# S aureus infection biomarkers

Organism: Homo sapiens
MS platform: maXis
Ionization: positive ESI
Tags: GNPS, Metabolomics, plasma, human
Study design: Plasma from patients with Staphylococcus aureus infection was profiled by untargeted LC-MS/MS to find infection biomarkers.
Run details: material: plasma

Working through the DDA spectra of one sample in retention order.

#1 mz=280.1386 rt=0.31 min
* 87.0306 -> 7
* 97.0275 -> 5 (C5H5O2+ (loss of C6H17NO5))
* 104.1068 -> 9 (C5H14NO+ (loss of C6H8O6))
* 112.0373 -> 6
* 114.0912 -> 6 (C6H12NO+ (loss of C5H10O6))
* 118.0840 -> 5
* 127.0384 -> 6 (C6H7O3+ (loss of C5H15NO4))
* 130.0823 -> 5
* 143.0579 -> 8
* 150.0806 -> 7
* 154.0852 -> 7 (C8H12NO2+ (loss of C3H10O5))
* 156.0651 -> 5
* 156.0986 -> 6
* 161.0701 -> 7
* 180.0986 -> 6
* 196.0961 -> 6 (C10H14NO3+ (loss of CH8O4))
* 198.1111 -> 36 (C10H16NO3+ (loss of CH6O4))
* 199.1181 -> 4
* 216.1223 -> 100 (C10H18NO4+ (loss of CH2O2 + H2O))
* 217.1214 -> 5
* 221.0187 -> 17
* 244.1163 -> 26 (C11H18NO5+ (loss of 2 H2O))
* 245.1249 -> 5
* 262.1328 -> 11
ID: Ion C11H22NO7+, likely [M+H]+ of C11H21NO7; structure open.
Ranked candidates for C11H21NO7 [M+H]+: CC(C)C(NCC(=O)C(O)C(O)C(O)CO)C(=O)O, p=22%; N-(1-Deoxy-1-fructosyl)valine, CC(C)C(NCC1(O)OC(CO)C(O)C1O)C(=O)O, p=20%; N-(1-deoxy-fructopyranos-1-yl)-valine betaine, CC(C)C(NCC1(O)OCC(O)C(O)C1O)C(=O)O, p=19%; CC(C)C(NC(C=O)C(O)C(O)C(O)CO)C(=O)O, p=8%; something else, p=31%

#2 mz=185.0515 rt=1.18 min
* 107.0597 -> 6 (C6H7N2+ (loss of C2F2O))
* 117.0430 -> 8
* 118.0511 -> 6
* 134.0468 -> 4
* 135.0549 -> 100 (C7H7N2O+ (loss of CF2))
* 136.0573 -> 4
* 150.0426 -> 18
* 185.0512 -> 55 (precursor)
ID: Ion C8H7F2N2O+, likely [M+H]+ of C8H6F2N2O; structure open.

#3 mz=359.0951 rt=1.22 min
* 93.0351 -> 13
* 94.0401 -> 7
* 109.0274 -> 8 (C6H5O2+)
* 111.0430 -> 91 (C6H7O2+)
* 113.0212 -> 8
* 137.0203 -> 24
* 139.0744 -> 31 (C8H11O2+)
* 151.9827 -> 4
* 165.0550 -> 70 (C9H9O3+ (loss of C6H10O7))
* 166.0617 -> 6
* 183.0651 -> 100 (C9H11O4+ (loss of C6H8O6))
* 185.0531 -> 23
ID: Ion C15H19O10+, likely [M+H]+ of C15H18O10; structure open.

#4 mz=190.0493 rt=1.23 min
* 89.0377 -> 7 (C7H5+ (loss of C3H3NO3))
* 116.0486 -> 26 (C8H6N+ (loss of C2H2O3))
* 134.0598 -> 7 (C8H8NO+ (loss of C2O2))
* 143.0713 -> 8
* 144.0427 -> 22
* 145.0465 -> 6
* 146.0571 -> 6
* 162.0549 -> 100 (C9H8NO2+ (loss of CO))
* 163.0544 -> 6
ID: [M+H]+, C10H7NO3, O=C(O)c1cc(=O)c2ccccc2[nH]1, Kynurenic acid [level 2]

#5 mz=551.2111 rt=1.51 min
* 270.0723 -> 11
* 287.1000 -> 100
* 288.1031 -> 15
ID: Ion formula C26H32N4NaO8+; adduct and structure open. Likely class: Carboxylic acids and derivatives.

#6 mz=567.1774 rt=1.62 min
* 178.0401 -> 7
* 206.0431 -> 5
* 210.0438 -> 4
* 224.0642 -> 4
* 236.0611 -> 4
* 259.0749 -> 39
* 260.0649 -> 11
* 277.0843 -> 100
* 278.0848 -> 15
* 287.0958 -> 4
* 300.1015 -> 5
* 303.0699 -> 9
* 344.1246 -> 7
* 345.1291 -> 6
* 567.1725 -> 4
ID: No annotation.

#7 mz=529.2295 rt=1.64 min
* 84.0455 -> 5
* 129.0636 -> 9
* 130.0495 -> 100 (C5H8NO3+)
* 131.0528 -> 7
* 136.0757 -> 19 (C8H10NO+)
* 147.0749 -> 17 (C5H11N2O3+)
* 219.1134 -> 5
* 247.1111 -> 6 (C18H15O+)
* 248.0899 -> 7 (C13H14NO4+)
* 265.1185 -> 31 (C13H17N2O4+)
ID: Ion formula C26H33N4O8+; adduct and structure open. Likely class: Carboxylic acids and derivatives.
Ranked candidates for C13H16N2O4 [2M+H]+: Phenylacetylglutamine, NC(=O)CCC(NC(=O)Cc1ccccc1)C(=O)O, p=30%; something else, p=70%

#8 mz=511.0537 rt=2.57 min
* 255.0646 -> 100 (C15H11O4+)
* 256.0677 -> 12
* 335.0191 -> 27 (C15H11O7S+ (loss of C6H8O6))
* 336.0245 -> 5
ID: Ion C21H19O13S+, likely [M+H]+ of C21H18O13S; structure open.
Ranked candidates for C21H18O13S [M+H]+: Daidzein 7-glucuronide-4'-sulfate, O=C(O)C1OC(Oc2ccc3c(=O)c(-c4ccc(OS(=O)(=O)O)cc4)coc3c2)C(O)C(O)C1O, p=23%; Daidzein 4'-glucuronide-7-sulfate, O=C(O)C1OC(Oc2ccc(-c3coc4cc(OS(=O)(=O)O)ccc4c3=O)cc2)C(O)C(O)C1O, p=6%; something else, p=71%
